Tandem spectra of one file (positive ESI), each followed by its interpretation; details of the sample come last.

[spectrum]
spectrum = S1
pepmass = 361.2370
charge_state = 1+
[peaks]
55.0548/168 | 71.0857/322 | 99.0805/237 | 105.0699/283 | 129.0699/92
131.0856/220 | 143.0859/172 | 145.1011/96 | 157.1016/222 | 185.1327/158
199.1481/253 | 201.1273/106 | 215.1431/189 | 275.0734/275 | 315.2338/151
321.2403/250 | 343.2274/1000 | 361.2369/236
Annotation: Ion formula C22H33O4+; adduct and structure open. (p = 0.98). tR 450 s.
Peak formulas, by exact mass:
m/z 361.2369 precursor
m/z 343.2274 C22H31O3+ (H2O lost)
m/z 215.1431 C15H19O+ (C7H14O3 lost)
m/z 201.1273 C14H17O+ (C8H16O3 lost)
m/z 199.1481 C15H19+ (C7H14O4 lost)
m/z 185.1327 C14H17+ (C8H16O4 lost)
m/z 157.1016 C12H13+
m/z 145.1011 C11H13+
m/z 143.0859 C11H11+
m/z 131.0856 C10H11+
m/z 129.0699 C10H9+
m/z 105.0699 C8H9+
m/z 99.0805 C6H11O+
m/z 71.0857 C5H11+
m/z 55.0548 C4H7+

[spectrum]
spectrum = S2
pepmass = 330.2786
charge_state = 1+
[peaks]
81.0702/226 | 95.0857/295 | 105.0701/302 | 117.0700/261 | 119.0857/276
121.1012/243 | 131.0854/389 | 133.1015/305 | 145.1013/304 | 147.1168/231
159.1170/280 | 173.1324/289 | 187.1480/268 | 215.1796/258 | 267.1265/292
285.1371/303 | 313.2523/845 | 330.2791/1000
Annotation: Ion formula C22H36NO+; adduct and structure open. (p = 0.99). tR 450 s.
Peak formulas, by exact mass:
m/z 330.2791 precursor
m/z 313.2523 C22H33O+ (NH3 lost)
m/z 215.1796 C16H23+ (C6H13NO lost)
m/z 187.1480 C14H19+ (C8H17NO lost)
m/z 173.1324 C13H17+ (C9H19NO lost)
m/z 159.1170 C12H15+ (C10H21NO lost)
m/z 147.1168 C11H15+ (C11H21NO lost)
m/z 145.1013 C11H13+ (C11H23NO lost)
m/z 133.1015 C10H13+ (C12H23NO lost)
m/z 131.0854 C10H11+ (C12H25NO lost)
m/z 121.1012 C9H13+
m/z 119.0857 C9H11+
m/z 117.0700 C9H9+
m/z 105.0701 C8H9+
m/z 95.0857 C7H11+
m/z 81.0702 C6H9+

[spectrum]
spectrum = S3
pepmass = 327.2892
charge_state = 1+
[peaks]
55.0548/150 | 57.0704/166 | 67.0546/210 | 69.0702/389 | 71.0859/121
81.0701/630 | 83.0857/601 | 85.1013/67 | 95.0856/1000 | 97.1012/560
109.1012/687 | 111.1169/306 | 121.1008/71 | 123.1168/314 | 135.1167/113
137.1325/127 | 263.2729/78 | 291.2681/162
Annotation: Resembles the [M+H-H2O]+ spectrum of MG 18:1 (m/z 339.2894); the precursor differs by -C. That gives C20H39O3+. The link is tentative. tR 460 s.
Peak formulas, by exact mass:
m/z 137.1325 C10H17+ (C10H22O3 lost)
m/z 135.1167 C10H15+ (C10H24O3 lost)
m/z 123.1168 C9H15+
m/z 121.1008 C9H13+
m/z 111.1169 C8H15+
m/z 109.1012 C8H13+
m/z 97.1012 C7H13+
m/z 95.0856 C7H11+
m/z 85.1013 C6H13+
m/z 83.0857 C6H11+
m/z 81.0701 C6H9+
m/z 71.0859 C5H11+
m/z 69.0702 C5H9+
m/z 67.0546 C5H7+
m/z 57.0704 C4H9+
m/z 55.0548 C4H7+

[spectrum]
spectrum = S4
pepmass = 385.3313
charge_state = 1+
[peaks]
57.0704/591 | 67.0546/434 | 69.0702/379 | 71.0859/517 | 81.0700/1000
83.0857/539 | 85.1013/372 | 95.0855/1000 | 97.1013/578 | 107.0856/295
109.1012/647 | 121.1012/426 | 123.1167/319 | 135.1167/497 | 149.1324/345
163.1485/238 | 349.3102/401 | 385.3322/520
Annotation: Likely formula C23H44O4 ([M+H]+, ion C23H45O4+). (p = 0.77). tR 491 s.
Structure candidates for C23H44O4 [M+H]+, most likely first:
Tricosanedioic acid, O=C(O)CCCCCCCCCCCCCCCCCCCCCC(=O)O: 0.07
something else: 0.93
Peak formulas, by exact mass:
m/z 385.3322 precursor
m/z 349.3102 C23H41O2+ (2 H2O lost)
m/z 163.1485 C12H19+
m/z 149.1324 C11H17+
m/z 135.1167 C10H15+
m/z 123.1167 C9H15+
m/z 121.1012 C9H13+
m/z 109.1012 C8H13+
m/z 107.0856 C8H11+
m/z 97.1013 C7H13+
m/z 95.0855 C7H11+
m/z 85.1013 C6H13+
m/z 83.0857 C6H11+
m/z 81.0700 C6H9+
m/z 71.0859 C5H11+
m/z 69.0702 C5H9+
m/z 67.0546 C5H7+
m/z 57.0704 C4H9+

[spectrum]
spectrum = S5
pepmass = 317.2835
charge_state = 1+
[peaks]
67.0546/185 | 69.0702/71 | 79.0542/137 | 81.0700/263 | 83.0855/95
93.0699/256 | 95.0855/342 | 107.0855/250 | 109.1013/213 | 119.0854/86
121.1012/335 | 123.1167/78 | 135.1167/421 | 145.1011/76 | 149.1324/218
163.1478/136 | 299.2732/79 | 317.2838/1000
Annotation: Ion formula C22H37O+; adduct and structure open. (p = 1.00). tR 496 s.
Peak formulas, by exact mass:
m/z 317.2838 precursor
m/z 299.2732 C22H35+ (H2O lost)
m/z 163.1478 C12H19+ (C10H18O lost)
m/z 149.1324 C11H17+ (C11H20O lost)
m/z 145.1011 C11H13+ (C11H24O lost)
m/z 135.1167 C10H15+ (C12H22O lost)
m/z 123.1167 C9H15+ (C13H22O lost)
m/z 121.1012 C9H13+ (C13H24O lost)
m/z 119.0854 C9H11+ (C13H26O lost)
m/z 109.1013 C8H13+
m/z 107.0855 C8H11+
m/z 95.0855 C7H11+
m/z 93.0699 C7H9+
m/z 83.0855 C6H11+
m/z 81.0700 C6H9+
m/z 79.0542 C6H7+
m/z 69.0702 C5H9+
m/z 67.0546 C5H7+

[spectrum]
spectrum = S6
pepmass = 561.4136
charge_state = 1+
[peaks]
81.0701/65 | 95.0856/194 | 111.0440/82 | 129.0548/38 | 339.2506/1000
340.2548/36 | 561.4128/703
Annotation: Likely formula C32H58O6 ([M+Na]+, ion C32H58NaO6+). (p = 0.90). tR 496 s.
Peak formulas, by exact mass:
m/z 561.4128 precursor
m/z 339.2506 C18H36NaO4+
m/z 111.0440 C6H7O2+
m/z 95.0856 C7H11+
m/z 81.0701 C6H9+

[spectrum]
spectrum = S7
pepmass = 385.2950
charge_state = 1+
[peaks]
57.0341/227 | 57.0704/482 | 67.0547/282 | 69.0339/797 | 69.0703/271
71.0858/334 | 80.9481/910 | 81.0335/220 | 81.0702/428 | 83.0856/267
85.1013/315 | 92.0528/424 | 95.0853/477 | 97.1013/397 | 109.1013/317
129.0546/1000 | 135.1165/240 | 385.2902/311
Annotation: Ion formula C22H41O5+; adduct and structure open. (p = 0.93). tR 497 s.
Structure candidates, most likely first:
Span 40, CCCCCCCCCCCCCCCC(=O)OCC(O)C1OCC(O)C1O as [M+H-H2O]+: 0.30
2,3,4,5,6-pentahydroxyhexyl hexadecanoate, CCCCCCCCCCCCCCCC(=O)OCC(O)C(O)C(O)C(O)CO as [M+H-2H2O]+: 0.04
CCCCCCCCCCCCCCCC(=O)OC(C(O)CO)C(O)C(O)CO as [M+H-2H2O]+: 0.03
something else: 0.63
Peak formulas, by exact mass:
m/z 135.1165 C10H15+
m/z 129.0546 C6H9O3+
m/z 109.1013 C8H13+
m/z 97.1013 C7H13+
m/z 95.0853 C7H11+
m/z 85.1013 C6H13+
m/z 83.0856 C6H11+
m/z 81.0702 C6H9+
m/z 81.0335 C5H5O+
m/z 71.0858 C5H11+
m/z 69.0703 C5H9+
m/z 69.0339 C4H5O+
m/z 67.0547 C5H7+
m/z 57.0704 C4H9+
m/z 57.0341 C3H5O+

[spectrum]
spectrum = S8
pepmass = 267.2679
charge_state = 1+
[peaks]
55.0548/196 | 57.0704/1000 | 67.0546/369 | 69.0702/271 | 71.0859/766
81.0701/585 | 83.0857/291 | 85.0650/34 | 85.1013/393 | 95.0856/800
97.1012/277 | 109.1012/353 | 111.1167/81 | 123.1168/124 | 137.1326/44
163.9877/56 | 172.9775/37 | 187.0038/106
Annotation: Ion formula C18H35O+; adduct and structure open. (p = 1.00). tR 506 s.
Peak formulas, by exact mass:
m/z 137.1326 C10H17+ (C8H18O lost)
m/z 123.1168 C9H15+ (C9H20O lost)
m/z 111.1167 C8H15+ (C10H20O lost)
m/z 109.1012 C8H13+ (C10H22O lost)
m/z 97.1012 C7H13+ (C11H22O lost)
m/z 95.0856 C7H11+ (C11H24O lost)
m/z 85.1013 C6H13+ (C12H22O lost)
m/z 83.0857 C6H11+ (C12H24O lost)
m/z 81.0701 C6H9+ (C12H26O lost)
m/z 71.0859 C5H11+ (C13H24O lost)
m/z 69.0702 C5H9+ (C13H26O lost)
m/z 67.0546 C5H7+
m/z 57.0704 C4H9+
m/z 55.0548 C4H7+

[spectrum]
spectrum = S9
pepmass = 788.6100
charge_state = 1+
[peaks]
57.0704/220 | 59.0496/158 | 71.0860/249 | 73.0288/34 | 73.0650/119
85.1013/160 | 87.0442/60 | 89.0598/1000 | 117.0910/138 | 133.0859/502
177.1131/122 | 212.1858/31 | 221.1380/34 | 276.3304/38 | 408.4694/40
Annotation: Likely formula C40H82O13 ([M+NH4]+, ion C40H86NO13+). (p = 0.97). tR 508 s.
Structure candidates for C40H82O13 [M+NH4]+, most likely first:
CCCCCCCCCCCCCCCCOCCOCCOCCOCCOCCOCCOCCOCCOCCOCCOCCOCCO: 0.30
something else: 0.70
Peak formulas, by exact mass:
m/z 177.1131 C8H17O4+
m/z 133.0859 C6H13O3+
m/z 117.0910 C6H13O2+
m/z 89.0598 C4H9O2+
m/z 87.0442 C4H7O2+
m/z 85.1013 C6H13+
m/z 73.0650 C4H9O+
m/z 71.0860 C5H11+
m/z 59.0496 C3H7O+
m/z 57.0704 C4H9+

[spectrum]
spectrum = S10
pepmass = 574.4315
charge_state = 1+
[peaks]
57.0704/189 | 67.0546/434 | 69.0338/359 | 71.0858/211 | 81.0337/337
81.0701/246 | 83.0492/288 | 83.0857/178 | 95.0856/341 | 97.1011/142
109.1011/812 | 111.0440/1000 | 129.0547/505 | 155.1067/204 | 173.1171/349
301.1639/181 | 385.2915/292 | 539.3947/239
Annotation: Likely formula C31H56O8 ([M+NH4]+, ion C31H60NO8+). (p = 0.99). tR 514 s.
Peak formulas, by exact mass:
m/z 539.3947 C31H55O7+ (H2O + NH3 lost)
m/z 301.1639 C15H25O6+
m/z 173.1171 C9H17O3+
m/z 155.1067 C9H15O2+
m/z 129.0547 C6H9O3+
m/z 111.0440 C6H7O2+
m/z 109.1011 C8H13+
m/z 97.1011 C7H13+
m/z 95.0856 C7H11+
m/z 83.0857 C6H11+
m/z 83.0492 C5H7O+
m/z 81.0701 C6H9+
m/z 81.0337 C5H5O+
m/z 71.0858 C5H11+
m/z 69.0338 C4H5O+
m/z 67.0546 C5H7+
m/z 57.0704 C4H9+

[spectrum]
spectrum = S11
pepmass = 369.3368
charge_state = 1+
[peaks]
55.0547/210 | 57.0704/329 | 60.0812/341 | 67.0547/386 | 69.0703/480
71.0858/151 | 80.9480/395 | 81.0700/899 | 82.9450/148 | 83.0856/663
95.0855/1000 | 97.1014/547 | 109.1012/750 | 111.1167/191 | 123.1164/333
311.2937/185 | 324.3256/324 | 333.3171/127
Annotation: Ion formula C23H45O3+; adduct and structure open. (p = 1.00). tR 516 s.
Peak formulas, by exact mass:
m/z 311.2937 C20H39O2+ (C3H6O lost)
m/z 123.1164 C9H15+
m/z 111.1167 C8H15+
m/z 109.1012 C8H13+
m/z 97.1014 C7H13+
m/z 95.0855 C7H11+
m/z 83.0856 C6H11+
m/z 81.0700 C6H9+
m/z 71.0858 C5H11+
m/z 69.0703 C5H9+
m/z 67.0547 C5H7+
m/z 57.0704 C4H9+
m/z 55.0547 C4H7+

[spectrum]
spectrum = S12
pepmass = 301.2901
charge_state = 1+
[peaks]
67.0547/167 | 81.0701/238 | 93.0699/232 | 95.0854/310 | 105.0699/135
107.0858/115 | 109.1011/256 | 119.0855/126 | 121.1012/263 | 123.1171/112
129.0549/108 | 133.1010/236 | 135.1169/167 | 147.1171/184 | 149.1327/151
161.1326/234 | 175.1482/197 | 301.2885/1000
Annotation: Ion formula C22H37+; adduct and structure open. (p = 0.97). tR 516 s.
Peak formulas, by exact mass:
m/z 301.2885 precursor
m/z 175.1482 C13H19+ (C9H18 lost)
m/z 161.1326 C12H17+ (C10H20 lost)
m/z 149.1327 C11H17+ (C11H20 lost)
m/z 147.1171 C11H15+ (C11H22 lost)
m/z 135.1169 C10H15+ (C12H22 lost)
m/z 133.1010 C10H13+ (C12H24 lost)
m/z 123.1171 C9H15+ (C13H22 lost)
m/z 121.1012 C9H13+ (C13H24 lost)
m/z 119.0855 C9H11+ (C13H26 lost)
m/z 109.1011 C8H13+ (C14H24 lost)
m/z 107.0858 C8H11+ (C14H26 lost)
m/z 105.0699 C8H9+ (C14H28 lost)
m/z 95.0854 C7H11+
m/z 93.0699 C7H9+
m/z 81.0701 C6H9+
m/z 67.0547 C5H7+

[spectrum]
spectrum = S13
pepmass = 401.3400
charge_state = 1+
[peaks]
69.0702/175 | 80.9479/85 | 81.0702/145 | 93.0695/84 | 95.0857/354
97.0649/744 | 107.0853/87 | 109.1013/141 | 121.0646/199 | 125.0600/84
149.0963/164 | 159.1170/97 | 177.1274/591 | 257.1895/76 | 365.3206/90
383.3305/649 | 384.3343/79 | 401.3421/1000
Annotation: Level 3: C27H44O2 | [M+H]+ | 7-alpha-hydroxy-4-cholesten-3-one or isomer | CC(C)CCCC(C)C1CCC2C3C(O)CC4=CC(=O)CCC4(C)C3CCC12C Alternative with the same formula: 7alpha-Hydroxy-4-cholesten-3-one (CC(C)CCCC(C)C1CCC2C3C(O)C=C4CC(=O)CCC4(C)C3CCC12C). tR 521 s.
Peak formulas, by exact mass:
m/z 401.3421 precursor
m/z 383.3305 C27H43O+ (H2O lost)
m/z 365.3206 C27H41+ (2 H2O lost)
m/z 257.1895 C18H25O+ (C9H20O lost)
m/z 177.1274 C12H17O+
m/z 149.0963 C10H13O+
m/z 125.0600 C7H9O2+
m/z 121.0646 C8H9O+
m/z 109.1013 C8H13+
m/z 107.0853 C8H11+
m/z 97.0649 C6H9O+
m/z 95.0857 C7H11+
m/z 93.0695 C7H9+
m/z 81.0702 C6H9+

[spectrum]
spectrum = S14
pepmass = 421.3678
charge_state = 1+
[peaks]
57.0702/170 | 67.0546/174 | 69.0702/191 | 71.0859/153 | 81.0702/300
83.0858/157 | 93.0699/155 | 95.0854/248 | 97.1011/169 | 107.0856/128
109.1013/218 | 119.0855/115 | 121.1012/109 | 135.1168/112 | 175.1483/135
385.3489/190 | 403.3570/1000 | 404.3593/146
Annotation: Ion formula C27H49O3+; adduct and structure open. (p = 0.99). tR 529 s.
Peak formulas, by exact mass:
m/z 403.3570 C27H47O2+ (H2O lost)
m/z 175.1483 C13H19+
m/z 135.1168 C10H15+
m/z 121.1012 C9H13+
m/z 119.0855 C9H11+
m/z 109.1013 C8H13+
m/z 107.0856 C8H11+
m/z 97.1011 C7H13+
m/z 95.0854 C7H11+
m/z 93.0699 C7H9+
m/z 83.0858 C6H11+
m/z 81.0702 C6H9+
m/z 71.0859 C5H11+
m/z 69.0702 C5H9+
m/z 67.0546 C5H7+
m/z 57.0702 C4H9+

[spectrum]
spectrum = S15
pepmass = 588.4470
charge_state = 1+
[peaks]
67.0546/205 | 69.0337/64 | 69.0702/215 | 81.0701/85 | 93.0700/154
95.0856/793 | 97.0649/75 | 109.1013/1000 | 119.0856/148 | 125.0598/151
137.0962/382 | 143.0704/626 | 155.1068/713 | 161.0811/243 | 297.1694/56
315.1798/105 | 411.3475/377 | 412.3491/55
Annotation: Likely formula C32H58O8 ([M+NH4]+, ion C32H62NO8+). (p = 0.99). tR 532 s.
Peak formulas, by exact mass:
m/z 411.3475 C25H47O4+ (C7H15NO4 lost)
m/z 315.1798 C16H27O6+
m/z 297.1694 C16H25O5+
m/z 161.0811 C7H13O4+
m/z 155.1068 C9H15O2+
m/z 143.0704 C7H11O3+
m/z 137.0962 C9H13O+
m/z 125.0598 C7H9O2+
m/z 119.0856 C9H11+
m/z 109.1013 C8H13+
m/z 97.0649 C6H9O+
m/z 95.0856 C7H11+
m/z 93.0700 C7H9+
m/z 81.0701 C6H9+
m/z 69.0702 C5H9+
m/z 69.0337 C4H5O+
m/z 67.0546 C5H7+

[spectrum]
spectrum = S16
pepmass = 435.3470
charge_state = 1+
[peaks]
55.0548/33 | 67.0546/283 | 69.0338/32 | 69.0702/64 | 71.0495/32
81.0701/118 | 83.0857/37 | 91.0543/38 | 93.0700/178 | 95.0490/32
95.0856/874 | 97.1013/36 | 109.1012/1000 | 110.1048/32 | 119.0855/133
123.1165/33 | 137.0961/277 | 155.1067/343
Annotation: Ion formula C27H47O4+; adduct and structure open. (p = 0.99). tR 533 s.
Peak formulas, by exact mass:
m/z 155.1067 C9H15O2+
m/z 137.0961 C9H13O+
m/z 119.0855 C9H11+
m/z 109.1012 C8H13+
m/z 95.0856 C7H11+
m/z 93.0700 C7H9+
m/z 81.0701 C6H9+
m/z 69.0702 C5H9+
m/z 67.0546 C5H7+

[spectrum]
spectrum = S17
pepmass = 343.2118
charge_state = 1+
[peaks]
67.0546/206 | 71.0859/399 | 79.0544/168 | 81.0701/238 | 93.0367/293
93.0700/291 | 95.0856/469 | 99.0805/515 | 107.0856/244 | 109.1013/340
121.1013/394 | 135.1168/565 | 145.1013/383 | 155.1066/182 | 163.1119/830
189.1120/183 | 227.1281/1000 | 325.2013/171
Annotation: Ion formula probably C18H31O6+. (p = 0.69). tR 533 s.
Peak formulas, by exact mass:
m/z 325.2013 C18H29O5+ (H2O lost)
m/z 227.1281 C12H19O4+ (C6H12O2 lost)
m/z 189.1120 C9H17O4+ (C9H14O2 lost)
m/z 163.1119 C11H15O+ (C7H16O5 lost)
m/z 155.1066 C9H15O2+ (C9H16O4 lost)
m/z 145.1013 C11H13+ (C7H18O6 lost)
m/z 135.1168 C10H15+
m/z 121.1013 C9H13+
m/z 109.1013 C8H13+
m/z 107.0856 C8H11+
m/z 99.0805 C6H11O+
m/z 95.0856 C7H11+
m/z 93.0700 C7H9+
m/z 81.0701 C6H9+
m/z 79.0544 C6H7+
m/z 71.0859 C5H11+
m/z 67.0546 C5H7+

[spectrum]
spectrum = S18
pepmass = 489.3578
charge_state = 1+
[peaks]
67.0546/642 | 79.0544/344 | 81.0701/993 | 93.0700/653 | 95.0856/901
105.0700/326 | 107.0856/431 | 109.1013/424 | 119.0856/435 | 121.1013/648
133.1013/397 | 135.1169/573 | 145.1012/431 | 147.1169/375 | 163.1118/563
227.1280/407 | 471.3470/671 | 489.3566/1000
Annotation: Ion formula C30H49O5+; adduct and structure open. (p = 1.00). tR 534 s.
Peak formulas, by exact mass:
m/z 489.3566 precursor
m/z 471.3470 C30H47O4+ (H2O lost)
m/z 227.1280 C12H19O4+
m/z 163.1118 C11H15O+
m/z 147.1169 C11H15+
m/z 145.1012 C11H13+
m/z 135.1169 C10H15+
m/z 133.1013 C10H13+
m/z 121.1013 C9H13+
m/z 119.0856 C9H11+
m/z 109.1013 C8H13+
m/z 107.0856 C8H11+
m/z 105.0700 C8H9+
m/z 95.0856 C7H11+
m/z 93.0700 C7H9+
m/z 81.0701 C6H9+
m/z 79.0544 C6H7+
m/z 67.0546 C5H7+

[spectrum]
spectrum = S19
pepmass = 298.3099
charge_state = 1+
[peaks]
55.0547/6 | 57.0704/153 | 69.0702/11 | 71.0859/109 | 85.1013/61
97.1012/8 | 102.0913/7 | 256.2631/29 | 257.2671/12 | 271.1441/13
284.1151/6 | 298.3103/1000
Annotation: Likely formula C19H39NO ([M+H]+, ion C19H40NO+). (p = 0.96). tR 534 s.
Peak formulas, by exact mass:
m/z 298.3103 precursor
m/z 256.2631 C16H34NO+ (C3H6 lost)
m/z 102.0913 C5H12NO+ (C14H28 lost)
m/z 97.1012 C7H13+
m/z 85.1013 C6H13+
m/z 71.0859 C5H11+
m/z 69.0702 C5H9+
m/z 57.0704 C4H9+
m/z 55.0547 C4H7+

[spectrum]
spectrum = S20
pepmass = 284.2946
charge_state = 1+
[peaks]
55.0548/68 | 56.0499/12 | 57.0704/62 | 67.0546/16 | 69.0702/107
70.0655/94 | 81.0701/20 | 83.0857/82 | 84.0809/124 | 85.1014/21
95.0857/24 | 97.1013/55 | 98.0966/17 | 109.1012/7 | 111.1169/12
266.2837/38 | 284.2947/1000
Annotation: Likely formula C18H37NO ([M+H]+, ion C18H38NO+). (p = 0.90). tR 545 s.
Structure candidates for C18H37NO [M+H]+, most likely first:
N-octadecylidenehydroxylamine, CCCCCCCCCCCCCCCCCC=NO: 0.18
something else: 0.82
Peak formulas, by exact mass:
m/z 284.2947 precursor
m/z 266.2837 C18H36N+ (H2O lost)
m/z 111.1169 C8H15+ (C10H23NO lost)
m/z 109.1012 C8H13+ (C10H25NO lost)
m/z 98.0966 C6H12N+ (C12H26O lost)
m/z 97.1013 C7H13+ (C11H25NO lost)
m/z 95.0857 C7H11+ (C11H27NO lost)
m/z 85.1014 C6H13+ (C12H25NO lost)
m/z 84.0809 C5H10N+
m/z 83.0857 C6H11+
m/z 81.0701 C6H9+
m/z 70.0655 C4H8N+
m/z 69.0702 C5H9+
m/z 67.0546 C5H7+
m/z 57.0704 C4H9+
m/z 56.0499 C3H6N+
m/z 55.0548 C4H7+

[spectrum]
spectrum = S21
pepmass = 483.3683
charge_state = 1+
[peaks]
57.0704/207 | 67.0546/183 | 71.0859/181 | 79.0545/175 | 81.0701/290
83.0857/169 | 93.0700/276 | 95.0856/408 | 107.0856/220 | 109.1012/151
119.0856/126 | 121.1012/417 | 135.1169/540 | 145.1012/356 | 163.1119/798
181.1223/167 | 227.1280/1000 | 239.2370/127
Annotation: Likely formula C28H50O6 ([M+H]+, ion C28H51O6+). (p = 0.95). tR 549 s.
Peak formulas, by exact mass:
m/z 239.2370 C16H31O+
m/z 227.1280 C12H19O4+
m/z 181.1223 C11H17O2+
m/z 163.1119 C11H15O+
m/z 145.1012 C11H13+
m/z 135.1169 C10H15+
m/z 121.1012 C9H13+
m/z 119.0856 C9H11+
m/z 109.1012 C8H13+
m/z 107.0856 C8H11+
m/z 95.0856 C7H11+
m/z 93.0700 C7H9+
m/z 83.0857 C6H11+
m/z 81.0701 C6H9+
m/z 79.0545 C6H7+
m/z 71.0859 C5H11+
m/z 67.0546 C5H7+
m/z 57.0704 C4H9+

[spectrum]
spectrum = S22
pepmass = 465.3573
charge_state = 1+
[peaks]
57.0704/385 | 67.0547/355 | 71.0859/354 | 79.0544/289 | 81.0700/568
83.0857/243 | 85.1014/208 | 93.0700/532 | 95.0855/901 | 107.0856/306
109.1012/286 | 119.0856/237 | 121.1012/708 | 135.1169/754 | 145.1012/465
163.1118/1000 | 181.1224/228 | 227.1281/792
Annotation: Ion formula C28H49O5+; adduct and structure open. (p = 0.97). tR 549 s.
Peak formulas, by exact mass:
m/z 227.1281 C12H19O4+
m/z 181.1224 C11H17O2+
m/z 163.1118 C11H15O+
m/z 145.1012 C11H13+
m/z 135.1169 C10H15+
m/z 121.1012 C9H13+
m/z 119.0856 C9H11+
m/z 109.1012 C8H13+
m/z 107.0856 C8H11+
m/z 95.0855 C7H11+
m/z 93.0700 C7H9+
m/z 85.1014 C6H13+
m/z 83.0857 C6H11+
m/z 81.0700 C6H9+
m/z 79.0544 C6H7+
m/z 71.0859 C5H11+
m/z 67.0547 C5H7+
m/z 57.0704 C4H9+

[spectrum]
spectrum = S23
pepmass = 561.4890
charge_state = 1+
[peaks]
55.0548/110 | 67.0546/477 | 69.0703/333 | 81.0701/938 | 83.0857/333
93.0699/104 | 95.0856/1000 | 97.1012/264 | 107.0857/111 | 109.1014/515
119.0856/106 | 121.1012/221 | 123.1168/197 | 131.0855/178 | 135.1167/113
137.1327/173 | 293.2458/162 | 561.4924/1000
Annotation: Tentative: FA 18:2 (C18H32O2, [2M+H]+). tR 550 s.
Peak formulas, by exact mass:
m/z 561.4924 precursor
m/z 137.1327 C10H17+
m/z 135.1167 C10H15+
m/z 131.0855 C10H11+
m/z 123.1168 C9H15+
m/z 121.1012 C9H13+
m/z 119.0856 C9H11+
m/z 109.1014 C8H13+
m/z 107.0857 C8H11+
m/z 97.1012 C7H13+
m/z 95.0856 C7H11+
m/z 93.0699 C7H9+
m/z 83.0857 C6H11+
m/z 81.0701 C6H9+

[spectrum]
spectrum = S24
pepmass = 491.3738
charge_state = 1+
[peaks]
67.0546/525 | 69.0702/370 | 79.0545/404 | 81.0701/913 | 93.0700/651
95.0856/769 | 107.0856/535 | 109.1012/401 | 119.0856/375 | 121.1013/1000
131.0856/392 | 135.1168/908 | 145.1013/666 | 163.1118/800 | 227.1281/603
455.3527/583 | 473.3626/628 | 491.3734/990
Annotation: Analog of Protopanaxatriol (CC(C)=CCCC(C)(O)C1CCC2(C)C1C(O)CC1C3(C)CCC(O)C(C)(C)C3C(O)CC12C); mass difference +13.9793, +O -H2. That gives C30H50O5 ([M+H]+). The formula is firmer than the structure. tR 552 s.
Peak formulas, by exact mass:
m/z 491.3734 precursor
m/z 163.1118 C11H15O+
m/z 145.1013 C11H13+
m/z 135.1168 C10H15+
m/z 131.0856 C10H11+
m/z 121.1013 C9H13+
m/z 119.0856 C9H11+
m/z 109.1012 C8H13+
m/z 107.0856 C8H11+
m/z 95.0856 C7H11+
m/z 93.0700 C7H9+
m/z 81.0701 C6H9+
m/z 79.0545 C6H7+
m/z 69.0702 C5H9+
m/z 67.0546 C5H7+

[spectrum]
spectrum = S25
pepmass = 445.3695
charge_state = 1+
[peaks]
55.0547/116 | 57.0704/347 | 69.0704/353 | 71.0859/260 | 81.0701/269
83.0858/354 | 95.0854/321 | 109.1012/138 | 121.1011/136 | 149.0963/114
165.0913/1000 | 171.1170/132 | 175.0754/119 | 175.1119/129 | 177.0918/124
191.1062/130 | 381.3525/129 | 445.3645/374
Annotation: Ion formula C29H49O3+; adduct and structure open. (p = 1.00). tR 564 s.
Peak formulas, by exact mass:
m/z 445.3645 precursor
m/z 381.3525 C28H45+ (CH2O2 + H2O lost)
m/z 191.1062 C12H15O2+
m/z 177.0918 C11H13O2+
m/z 175.1119 C12H15O+
m/z 175.0754 C11H11O2+
m/z 171.1170 C13H15+
m/z 165.0913 C10H13O2+
m/z 149.0963 C10H13O+
m/z 121.1011 C9H13+
m/z 109.1012 C8H13+
m/z 95.0854 C7H11+
m/z 83.0858 C6H11+
m/z 81.0701 C6H9+
m/z 71.0859 C5H11+
m/z 69.0704 C5H9+
m/z 57.0704 C4H9+
m/z 55.0547 C4H7+

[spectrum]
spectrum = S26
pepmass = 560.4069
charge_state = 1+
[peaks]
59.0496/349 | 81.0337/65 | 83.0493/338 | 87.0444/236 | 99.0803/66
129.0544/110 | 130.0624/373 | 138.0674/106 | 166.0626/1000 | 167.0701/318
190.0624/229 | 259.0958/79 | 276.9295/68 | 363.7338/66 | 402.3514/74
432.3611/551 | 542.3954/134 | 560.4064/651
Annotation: Level 4: C30H58NO6P | [M+H]+. tR 587 s.
Peak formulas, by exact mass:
m/z 560.4064 precursor
m/z 542.3954 C30H57NO5P+ (H2O lost)
m/z 432.3611 C24H51NO3P+ (C6H8O3 lost)
m/z 190.0624 C7H13NO3P+
m/z 167.0701 C9H11O3+
m/z 166.0626 C5H13NO3P+
m/z 129.0544 C6H9O3+
m/z 99.0803 C6H11O+
m/z 87.0444 C4H7O2+
m/z 83.0493 C5H7O+
m/z 81.0337 C5H5O+
m/z 59.0496 C3H7O+

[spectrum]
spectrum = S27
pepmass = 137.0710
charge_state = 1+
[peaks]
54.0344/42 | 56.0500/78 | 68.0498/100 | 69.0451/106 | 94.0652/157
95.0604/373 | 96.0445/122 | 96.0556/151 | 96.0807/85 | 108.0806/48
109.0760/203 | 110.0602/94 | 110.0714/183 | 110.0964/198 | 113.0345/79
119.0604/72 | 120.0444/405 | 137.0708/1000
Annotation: Ion formula C7H9N2O+; adduct and structure open. (p = 0.99). tR 702 s.
Peak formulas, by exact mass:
m/z 137.0708 precursor
m/z 120.0444 C7H6NO+ (NH3 lost)
m/z 119.0604 C7H7N2+ (H2O lost)
m/z 110.0602 C6H8NO+ (HCN lost)
m/z 109.0760 C6H9N2+ (CO lost)
m/z 96.0445 C5H6NO+ (C2H3N lost)
m/z 95.0604 C5H7N2+ (C2H2O lost)
m/z 94.0652 C6H8N+ (HNCO lost)
m/z 69.0451 C3H5N2+ (C4H4O lost)
m/z 68.0498 C4H6N+ (C3H3NO lost)
m/z 56.0500 C3H6N+ (C4H3NO lost)
m/z 54.0344 C3H4N+ (C4H5NO lost)

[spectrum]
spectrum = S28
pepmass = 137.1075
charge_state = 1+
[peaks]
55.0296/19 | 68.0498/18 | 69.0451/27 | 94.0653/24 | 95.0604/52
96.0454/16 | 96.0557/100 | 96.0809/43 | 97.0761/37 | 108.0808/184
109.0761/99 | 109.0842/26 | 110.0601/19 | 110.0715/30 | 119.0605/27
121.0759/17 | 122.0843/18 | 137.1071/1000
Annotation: Ion formula C8H13N2+; adduct and structure open. (p = 1.00). tR 705 s.
Structure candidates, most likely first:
Milameline, CON=CC1=CCCN(C)C1 as [M+H-H2O]+: 0.23
2,3,5,6-Tetramethylpyrazine, Cc1nc(C)c(C)nc1C as [M+H]+: 0.20
2-Isopropyl-5-methylpyrazine, Cc1cnc(C(C)C)cn1 as [M+H]+: 0.04
something else: 0.53
Peak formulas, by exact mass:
m/z 137.1071 precursor
m/z 121.0759 C7H9N2+ (CH4 lost)
m/z 109.0761 C6H9N2+ (C2H4 lost)
m/z 108.0808 C7H10N+ (CH3N lost)
m/z 97.0761 C5H9N2+ (C3H4 lost)
m/z 96.0809 C6H10N+ (C2H3N lost)
m/z 95.0604 C5H7N2+ (C3H6 lost)
m/z 94.0653 C6H8N+ (C2H5N lost)
m/z 69.0451 C3H5N2+ (C5H8 lost)
m/z 68.0498 C4H6N+ (C4H7N lost)
m/z 55.0296 C2H3N2+ (C6H10 lost)

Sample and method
Organism or sample type: Mus musculus
Mass spectrometer: Q Exactive
This injection: method: C18 reverse phase, positive mode, Q Exactive; material: serum; extract: methanol-water (4:1); strain: C57BL/6N
Study: ONR Primary - plasma
